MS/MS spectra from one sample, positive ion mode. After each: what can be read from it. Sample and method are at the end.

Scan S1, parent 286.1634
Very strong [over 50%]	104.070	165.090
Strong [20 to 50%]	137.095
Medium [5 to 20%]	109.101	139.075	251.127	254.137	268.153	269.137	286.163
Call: The ion is C14H24NO5+. Eluted at 5.3 min.
Peak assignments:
- 104.070 = C4H10NO2+
- 109.101 = C8H13+
- 137.095 = C9H13O+
- 139.075 = C8H11O2+
- 165.090 = C10H13O2+
- 251.127 = C14H19O4+ (H2O + NH3 lost)
- 254.137 = C13H20NO4+ (CH4O lost)
- 268.153 = C14H22NO4+ (H2O lost)
- 269.137 = C14H21O5+ (NH3 lost)
- 286.163 = precursor

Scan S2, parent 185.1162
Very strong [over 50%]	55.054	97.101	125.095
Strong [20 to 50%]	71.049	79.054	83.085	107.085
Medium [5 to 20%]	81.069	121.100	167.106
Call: Level 3: related to the [M+H-H2O]+ ion of Azelaic acid, O=C(O)CCCCCCCC(=O)O, with +CH2 (+14.0157 Da). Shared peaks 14, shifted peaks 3. That gives C10H17O3+. The scaffold is a hypothesis. Eluted at 5.2 min.
Peak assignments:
- 55.054 = C4H7+
- 71.049 = C4H7O+
- 79.054 = C6H7+
- 81.069 = C6H9+
- 83.085 = C6H11+
- 97.101 = C7H13+ (C3H4O3 lost)
- 107.085 = C8H11+ (C2H6O3 lost)
- 125.095 = C8H13O+ (C2H4O2 lost)

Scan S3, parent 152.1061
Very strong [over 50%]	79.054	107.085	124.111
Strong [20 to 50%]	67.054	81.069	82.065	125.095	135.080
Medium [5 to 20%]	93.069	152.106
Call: The ion is C9H14NO+. May be an in-source fragment. Eluted at 5.2 min.
Peak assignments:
- 67.054 = C5H7+ (C4H7NO lost)
- 79.054 = C6H7+ (C3H7NO lost)
- 81.069 = C6H9+ (C3H5NO lost)
- 82.065 = C5H8N+ (C4H6O lost)
- 93.069 = C7H9+ (C2H5NO lost)
- 107.085 = C8H11+ (CH3NO lost)
- 124.111 = C8H14N+ (CO lost)
- 125.095 = C8H13O+ (HCN lost)
- 135.080 = C9H11O+ (NH3 lost)
- 152.106 = precursor

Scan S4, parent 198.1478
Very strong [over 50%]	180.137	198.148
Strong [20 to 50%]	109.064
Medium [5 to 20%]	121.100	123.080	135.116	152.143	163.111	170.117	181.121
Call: The ion is C11H20NO2+. Eluted at 5.3 min.
Peak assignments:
- 109.064 = C7H9O+ (C4H11NO lost)
- 123.080 = C8H11O+ (C3H9NO lost)
- 135.116 = C10H15+ (CH5NO2 lost)
- 152.143 = C10H18N+ (CH2O2 lost)
- 163.111 = C11H15O+ (H2O + NH3 lost)
- 170.117 = C9H16NO2+ (C2H4 lost)
- 180.137 = C11H18NO+ (H2O lost)
- 181.121 = C11H17O2+ (NH3 lost)
- 198.148 = precursor

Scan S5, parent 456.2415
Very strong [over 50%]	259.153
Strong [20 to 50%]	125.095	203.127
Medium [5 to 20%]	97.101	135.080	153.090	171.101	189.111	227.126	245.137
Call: Likely formula C19H34O11 ([M+NH4]+, ion C19H38NO11+). Class: Glycerolipids. Eluted at 5.3 min.
Peak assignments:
- 97.101 = C7H13+
- 125.095 = C8H13O+
- 135.080 = C9H11O+
- 153.090 = C9H13O2+
- 171.101 = C9H15O3+
- 189.111 = C9H17O4+
- 203.127 = C10H19O4+
- 227.126 = C12H19O4+
- 245.137 = C12H21O5+
- 259.153 = C13H23O5+

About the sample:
Listed for the study as a whole: environmental samples, Synechococcus
MS platform: Q Exactive Plus
Preparation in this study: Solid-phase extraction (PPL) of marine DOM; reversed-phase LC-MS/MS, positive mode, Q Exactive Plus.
Sample: method: positive mode MS2, Q Exactive Plus; material: marine dissolved organic matter mixed with algal extract
Project: DOM Inter-Laboratory-LCMS-2021-Lab030
Repository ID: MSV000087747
